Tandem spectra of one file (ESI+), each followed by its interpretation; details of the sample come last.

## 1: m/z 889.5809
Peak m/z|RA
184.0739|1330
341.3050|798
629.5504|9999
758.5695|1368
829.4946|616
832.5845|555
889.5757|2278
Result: C47H86O13P+; most likely C47H85O13P as [M+H]+. No structure assigned. (p = 0.92). Retention time: 6.3 min.
Fragment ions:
  m/z 341.3050 C21H41O3+
  m/z 629.5504 C41H73O4+
  m/z 889.5757 C47H86O13P+ (precursor)

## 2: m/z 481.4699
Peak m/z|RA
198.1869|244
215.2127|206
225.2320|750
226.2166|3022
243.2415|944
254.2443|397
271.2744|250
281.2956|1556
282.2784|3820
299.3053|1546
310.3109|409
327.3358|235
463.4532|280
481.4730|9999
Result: C30H61N2O2+; most likely C30H60N2O2 as [M+H]+. No structure assigned. (p = 0.95). Retention time: 5.9 min.
Fragment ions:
  m/z 215.2127 C12H27N2O+
  m/z 225.2320 C14H29N2+
  m/z 226.2166 C14H28NO+
  m/z 243.2415 C14H31N2O+
  m/z 271.2744 C16H35N2O+
  m/z 281.2956 C18H37N2+
  m/z 282.2784 C18H36NO+
  m/z 299.3053 C18H39N2O+
  m/z 310.3109 C20H40NO+
  m/z 327.3358 C20H43N2O+
  m/z 481.4730 C30H61N2O2+ (precursor)
Chance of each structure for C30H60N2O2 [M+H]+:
  CCCCCCCCCCCCCCCC(=O)NCCNC(=O)CCCCCCCCCCC (in silico) (0.18)
  other (0.82)

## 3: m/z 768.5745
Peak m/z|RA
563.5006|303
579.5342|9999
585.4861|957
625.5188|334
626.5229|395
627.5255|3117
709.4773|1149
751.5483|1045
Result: C40H83NO10P+; most likely C40H79O10P as [M+NH4]+. No structure assigned. Class: Glycerophospholipids. (p = 0.97). Retention time: 6.4 min.
Fragment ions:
  m/z 579.5342 C37H71O4+
  m/z 585.4861 C38H65O4+
  m/z 751.5483 C40H80O10P+ loss of NH3

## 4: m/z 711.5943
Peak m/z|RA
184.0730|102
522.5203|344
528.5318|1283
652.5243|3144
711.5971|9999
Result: No confident match or formula. Retention time: 6.1 min.

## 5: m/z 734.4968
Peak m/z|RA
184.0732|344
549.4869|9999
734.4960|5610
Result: [M+H]+ of PS 32:1, C38H72NO10P (rule-based lipid annotation). Retention time: 5.2 min.
Fragment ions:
  m/z 549.4869 C35H65O4+
  m/z 734.4960 C38H73NO10P+ (precursor)

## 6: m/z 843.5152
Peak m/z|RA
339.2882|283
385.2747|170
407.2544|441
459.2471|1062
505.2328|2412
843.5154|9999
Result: C46H77NaO10P+; most likely C46H77O10P as [M+Na]+. No structure assigned. Class: Glycerophospholipids. (p = 0.98). Retention time: 5.1 min.
Fragment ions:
  m/z 385.2747 C25H37O3+
  m/z 843.5154 C46H77NaO10P+ (precursor)

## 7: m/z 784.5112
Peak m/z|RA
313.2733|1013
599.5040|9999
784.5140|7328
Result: Ion formula C42H75NO10P+; adduct and structure open. Class: Glycerophospholipids. (p = 1.00). Retention time: 5.3 min.
Fragment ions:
  m/z 313.2733 C19H37O3+
  m/z 599.5040 C39H67O4+
  m/z 784.5140 C42H75NO10P+ (precursor)

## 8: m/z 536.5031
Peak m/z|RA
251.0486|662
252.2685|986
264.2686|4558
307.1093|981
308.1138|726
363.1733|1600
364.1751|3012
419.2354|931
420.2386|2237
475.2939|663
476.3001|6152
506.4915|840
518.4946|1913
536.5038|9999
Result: Level 3: Cer 18:1;O2/16:1 | C34H65NO3 | [M+H]+. Double-bond positions are not determined. Retention time: 5.7 min.
Fragment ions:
  m/z 252.2685 C17H34N+
  m/z 264.2686 C18H34N+
  m/z 506.4915 C33H64NO2+ loss of CH2O
  m/z 518.4946 C34H64NO2+ loss of H2O
  m/z 536.5038 C34H66NO3+ (precursor)

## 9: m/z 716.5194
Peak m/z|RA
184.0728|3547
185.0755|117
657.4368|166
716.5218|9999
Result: Ion formula C39H75NO8P+; adduct and structure open. Class: Glycerophospholipids. (p = 0.97). Retention time: 5.7 min.
Fragment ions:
  m/z 184.0728 C5H15NO4P+
  m/z 716.5218 C39H75NO8P+ (precursor)

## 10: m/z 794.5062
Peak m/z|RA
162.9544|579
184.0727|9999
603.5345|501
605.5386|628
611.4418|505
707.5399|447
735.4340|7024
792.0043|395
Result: No annotation. Retention time: 6.0 min.

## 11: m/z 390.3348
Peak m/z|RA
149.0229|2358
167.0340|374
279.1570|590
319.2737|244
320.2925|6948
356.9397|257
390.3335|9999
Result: Ion formula C23H45NNaO2+; adduct and structure open. This ion alone may not settle the call. (p = 0.96). Retention time: 5.6 min.

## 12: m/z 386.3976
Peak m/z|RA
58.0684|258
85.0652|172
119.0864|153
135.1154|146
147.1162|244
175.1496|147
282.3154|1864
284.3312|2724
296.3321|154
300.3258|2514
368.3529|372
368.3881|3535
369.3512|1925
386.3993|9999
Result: Ion formula C24H52NO2+; adduct and structure open. (p = 0.99). Retention time: 6.0 min.
Fragment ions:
  m/z 85.0652 C5H9O+
  m/z 282.3154 C19H40N+
  m/z 284.3312 C19H42N+
  m/z 296.3321 C20H42N+ loss of C4H10O2
  m/z 300.3258 C19H42NO+ loss of C5H10O
  m/z 368.3881 C24H50NO+ loss of H2O
  m/z 386.3993 C24H52NO2+ (precursor)

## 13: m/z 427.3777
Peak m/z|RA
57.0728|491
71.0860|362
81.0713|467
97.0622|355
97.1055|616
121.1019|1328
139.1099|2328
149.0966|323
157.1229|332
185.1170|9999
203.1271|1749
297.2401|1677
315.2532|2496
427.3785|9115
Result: Ion formula C26H51O4+; adduct and structure open. Class: Fatty Acyls. (p = 1.00). Retention time: 5.5 min.
Fragment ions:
  m/z 121.1019 C9H13+
  m/z 185.1170 C10H17O3+
  m/z 203.1271 C10H19O4+
  m/z 297.2401 C18H33O3+
  m/z 315.2532 C18H35O4+
  m/z 427.3785 C26H51O4+ (precursor)

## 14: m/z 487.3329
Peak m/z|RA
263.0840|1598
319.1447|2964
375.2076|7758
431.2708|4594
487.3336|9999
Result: C30H48O3P+; most likely C30H47O3P as [M+H]+. No structure assigned. Class: Benzene and substituted derivatives. (p = 0.98). Retention time: 5.0 min.
Fragment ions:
  m/z 319.1447 C18H24O3P+
  m/z 375.2076 C22H32O3P+
  m/z 431.2708 C26H40O3P+ loss of C4H8
  m/z 487.3336 C30H48O3P+ (precursor)
Chance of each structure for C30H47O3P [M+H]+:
  CCP(=O)(Oc1ccc(C(C)(C)C)cc1C(C)(C)C)Oc1ccc(C(C)(C)C)cc1C(C)(C)C (in silico) (0.08)
  bis(2,4-ditert-butyl-6-methylphenyl) hydrogen phosphite, Cc1cc(C(C)(C)C)cc(C(C)(C)C)c1OP(O)Oc1c(C)cc(C(C)(C)C)cc1C(C)(C)C (0.06)
  bis(2,4-ditert-butylphenyl) ethyl phosphite, CCOP(Oc1ccc(C(C)(C)C)cc1C(C)(C)C)Oc1ccc(C(C)(C)C)cc1C(C)(C)C (0.04)
  bis(2,6-ditert-butyl-4-methylphenyl) hydrogen phosphite, Cc1cc(C(C)(C)C)c(OP(O)Oc2c(C(C)(C)C)cc(C)cc2C(C)(C)C)c(C(C)(C)C)c1 (0.04)
  other (0.78)

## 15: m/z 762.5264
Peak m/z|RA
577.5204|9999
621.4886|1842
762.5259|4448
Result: C40H77NO10P+; most likely C40H76NO10P as [M+H]+. No structure assigned. Class: Glycerophospholipids. (p = 0.99). Retention time: 5.8 min.
Fragment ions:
  m/z 577.5204 C37H69O4+
  m/z 621.4886 C37H68NO4P+•
  m/z 762.5259 C40H77NO10P+ (precursor)

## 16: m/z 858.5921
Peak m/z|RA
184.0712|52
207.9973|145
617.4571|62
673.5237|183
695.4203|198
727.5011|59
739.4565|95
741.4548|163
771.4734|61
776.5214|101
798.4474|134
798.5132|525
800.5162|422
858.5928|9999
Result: No annotation. Retention time: 5.5 min.

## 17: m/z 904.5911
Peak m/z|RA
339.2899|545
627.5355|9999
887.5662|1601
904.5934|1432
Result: C47H87NO13P+; most likely C47H83O13P as [M+NH4]+. No structure assigned. (p = 1.00). Retention time: 5.8 min.
Fragment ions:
  m/z 339.2899 C21H39O3+
  m/z 627.5355 C41H71O4+
  m/z 887.5662 C47H84O13P+ loss of NH3
  m/z 904.5934 C47H87NO13P+ (precursor)

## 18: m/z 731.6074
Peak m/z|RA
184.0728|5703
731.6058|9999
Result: Fragments are those of a sphingomyelin. Mass fits SM 36:1;O2, C41H83N2O6P, as [M+H]+. Sum composition; the individual chains are not resolved. Retention time: 6.4 min.
Fragment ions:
  m/z 184.0728 C5H15NO4P+
  m/z 731.6058 C41H84N2O6P+ (precursor)

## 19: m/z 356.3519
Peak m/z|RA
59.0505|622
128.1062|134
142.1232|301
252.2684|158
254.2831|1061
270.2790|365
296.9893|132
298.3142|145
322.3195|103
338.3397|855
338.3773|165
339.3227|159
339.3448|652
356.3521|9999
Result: C22H46NO2+; most likely C22H45NO2 as [M+H]+. No structure assigned. (p = 0.93). Retention time: 4.6 min.
Fragment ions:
  m/z 128.1062 C7H14NO+
  m/z 142.1232 C8H16NO+
  m/z 252.2684 C17H34N+
  m/z 254.2831 C17H36N+
  m/z 270.2790 C17H36NO+ loss of C5H10O
  m/z 338.3397 C22H44NO+ loss of H2O
  m/z 356.3521 C22H46NO2+ (precursor)

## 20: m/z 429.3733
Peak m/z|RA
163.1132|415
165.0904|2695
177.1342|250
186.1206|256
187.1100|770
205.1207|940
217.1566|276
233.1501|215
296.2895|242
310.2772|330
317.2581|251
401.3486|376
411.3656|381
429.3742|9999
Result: Ion formula C29H49O2+; adduct and structure open. (p = 0.98). Retention time: 5.5 min.
Fragment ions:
  m/z 165.0904 C10H13O2+
  m/z 205.1207 C13H17O2+
  m/z 429.3742 C29H49O2+ (precursor)

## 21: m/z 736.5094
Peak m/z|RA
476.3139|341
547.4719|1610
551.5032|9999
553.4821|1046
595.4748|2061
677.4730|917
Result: PS 32:0, C38H74NO10P, [M+H]+; phosphatidylserine by its class-specific fragments. Only the total of carbons and double bonds is known. Retention time: 5.7 min.
Fragment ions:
  m/z 547.4719 C35H63O4+
  m/z 551.5032 C35H67O4+
  m/z 553.4821 C34H65O5+
  m/z 677.4730 C36H70O9P+ loss of C2H5NO

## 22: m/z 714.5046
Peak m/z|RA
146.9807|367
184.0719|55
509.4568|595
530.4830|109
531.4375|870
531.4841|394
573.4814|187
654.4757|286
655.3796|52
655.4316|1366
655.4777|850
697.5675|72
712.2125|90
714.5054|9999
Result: C37H74NNaO8P+; most likely C37H74NO8P as [M+Na]+. No structure assigned. Class: Glycerophospholipids. (p = 0.92). Retention time: 5.5 min.
Fragment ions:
  m/z 146.9807 C2H5NaO4P+
  m/z 509.4568 C32H61O4+
  m/z 573.4814 C35H66NaO4+
  m/z 655.4316 C34H65NaO8P+ loss of C3H9N
  m/z 714.5054 C37H74NNaO8P+ (precursor)

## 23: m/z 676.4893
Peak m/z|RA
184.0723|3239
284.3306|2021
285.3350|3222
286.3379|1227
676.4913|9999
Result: Lipid: PC 28:1 (C36H70NO8P, [M+H]+). Retention time: 4.8 min.
Fragment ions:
  m/z 184.0723 C5H15NO4P+
  m/z 284.3306 C19H42N+
  m/z 676.4913 C36H71NO8P+ (precursor)

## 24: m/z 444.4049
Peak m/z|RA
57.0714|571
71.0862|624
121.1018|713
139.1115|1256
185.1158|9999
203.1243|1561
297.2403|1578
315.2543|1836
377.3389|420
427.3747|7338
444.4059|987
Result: Ion formula C26H54NO4+; adduct and structure open. This ion alone may not settle the call. (p = 0.97). Retention time: 5.5 min.
Fragment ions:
  m/z 71.0862 C5H11+
  m/z 121.1018 C9H13+
  m/z 139.1115 C9H15O+
  m/z 185.1158 C10H17O3+
  m/z 315.2543 C18H35O4+
  m/z 377.3389 C25H45O2+ loss of CH9NO2
  m/z 444.4059 C26H54NO4+ (precursor)

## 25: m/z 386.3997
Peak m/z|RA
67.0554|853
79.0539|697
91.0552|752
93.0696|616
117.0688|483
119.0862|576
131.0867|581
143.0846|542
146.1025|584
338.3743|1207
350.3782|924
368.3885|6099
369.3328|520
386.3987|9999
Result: C24H52NO2+; most likely C24H51NO2 as [M+H]+. No structure assigned. (p = 0.93). Retention time: 5.1 min.
Fragment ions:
  m/z 79.0539 C6H7+
  m/z 93.0696 C7H9+
  m/z 350.3782 C24H48N+ loss of 2 H2O
  m/z 368.3885 C24H50NO+ loss of H2O
  m/z 386.3987 C24H52NO2+ (precursor)

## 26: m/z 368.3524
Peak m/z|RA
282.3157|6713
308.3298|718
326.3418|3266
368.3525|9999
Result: Ion formula C23H46NO2+; adduct and structure open. (p = 0.98). Retention time: 5.6 min.
Fragment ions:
  m/z 282.3157 C19H40N+ loss of C4H6O2
  m/z 308.3298 C21H42N+ loss of C2H4O2
  m/z 326.3418 C21H44NO+ loss of C2H2O
  m/z 368.3525 C23H46NO2+ (precursor)

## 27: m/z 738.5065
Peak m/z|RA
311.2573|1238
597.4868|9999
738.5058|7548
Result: Ion formula C41H73NO8P+; adduct and structure open. (p = 0.99). Retention time: 5.9 min.
Fragment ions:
  m/z 311.2573 C19H35O3+
  m/z 597.4868 C39H65O4+
  m/z 738.5058 C41H73NO8P+ (precursor)

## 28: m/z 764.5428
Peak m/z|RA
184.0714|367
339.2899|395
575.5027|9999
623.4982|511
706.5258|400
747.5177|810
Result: Level 3: PG 34:2 | C40H75O10P | [M+NH4]+. Sum composition; the individual chains are not resolved. Retention time: 5.4 min.
Fragment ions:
  m/z 575.5027 C37H67O4+
  m/z 623.4982 C34H72O7P+
  m/z 747.5177 C40H76O10P+ loss of NH3

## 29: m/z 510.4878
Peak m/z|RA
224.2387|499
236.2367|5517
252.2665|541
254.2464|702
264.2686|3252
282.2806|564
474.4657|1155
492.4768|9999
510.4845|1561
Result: Lipid: Cer 32:1;O2 (C32H63NO3, [M+H]+). Only the total of carbons and double bonds is known. Retention time: 6.2 min.
Fragment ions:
  m/z 236.2367 C16H30N+
  m/z 254.2464 C16H32NO+
  m/z 264.2686 C18H34N+
  m/z 474.4657 C32H60NO+ loss of 2 H2O
  m/z 492.4768 C32H62NO2+ loss of H2O
  m/z 510.4845 C32H64NO3+ (precursor)

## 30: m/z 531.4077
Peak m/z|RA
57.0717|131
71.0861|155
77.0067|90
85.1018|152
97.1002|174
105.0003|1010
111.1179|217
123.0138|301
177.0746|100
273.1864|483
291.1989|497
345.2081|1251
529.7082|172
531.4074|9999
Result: C30H59O5S+; most likely C30H58O5S as [M+H]+. No structure assigned. Class: Carboxylic acids and derivatives. (p = 0.92). Retention time: 5.8 min.
Fragment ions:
  m/z 71.0861 C5H11+
  m/z 85.1018 C6H13+
  m/z 97.1002 C7H13+
  m/z 105.0003 C3H5O2S+
  m/z 177.0746 C7H13O5+
  m/z 273.1864 C15H29O2S+
  m/z 291.1989 C15H31O3S+
  m/z 345.2081 C18H33O4S+
  m/z 531.4074 C30H59O5S+ (precursor)
Chance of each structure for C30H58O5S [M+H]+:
  CCCCCCCCCCCCOC(=O)CCSCCC(=O)OCCCCCCCCCCCCO (in silico) (0.14)
  Didodecyl 3,3'-sulphinylbispropionate, CCCCCCCCCCCCOC(=O)CC[S+]([O-])CCC(=O)OCCCCCCCCCCCC (0.13)
  CCCCCCCCCCCCOC(=O)CCSCCC(=O)OCCCCCCC(O)CCCCC (0.08)
  other (0.65)

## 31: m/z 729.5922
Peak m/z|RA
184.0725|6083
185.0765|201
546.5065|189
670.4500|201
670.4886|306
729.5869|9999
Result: Fragments are those of a sphingomyelin. Mass fits SM 36:2;O2, C41H81N2O6P, as [M+H]+. Sum composition; the individual chains are not resolved. Retention time: 5.8 min.
Fragment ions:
  m/z 184.0725 C5H15NO4P+
  m/z 729.5869 C41H82N2O6P+ (precursor)

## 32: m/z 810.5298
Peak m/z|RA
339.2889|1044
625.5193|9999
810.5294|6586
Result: Ion formula C44H77NO10P+; adduct and structure open. Class: Glycerophospholipids. (p = 0.97). Retention time: 5.4 min.
Fragment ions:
  m/z 339.2889 C21H39O3+
  m/z 810.5294 C44H77NO10P+ (precursor)

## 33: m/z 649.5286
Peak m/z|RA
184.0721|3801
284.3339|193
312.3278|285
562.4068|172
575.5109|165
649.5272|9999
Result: Level 3: SM 30:0;O2 | C35H73N2O6P | [M+H]+. Only the total of carbons and double bonds is known. Retention time: 4.7 min.
Fragment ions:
  m/z 184.0721 C5H15NO4P+
  m/z 649.5272 C35H74N2O6P+ (precursor)

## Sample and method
Source: Homo sapiens
Method: QTOF positive mode
Strain: Huh7 Lok cell line
Medium: delipidated serum DMEM
Time: 24 h
Material: cells
Genotype: GCKR wild type overexpression
Dose: 200 uM
Treatment: oleic acid
Dataset: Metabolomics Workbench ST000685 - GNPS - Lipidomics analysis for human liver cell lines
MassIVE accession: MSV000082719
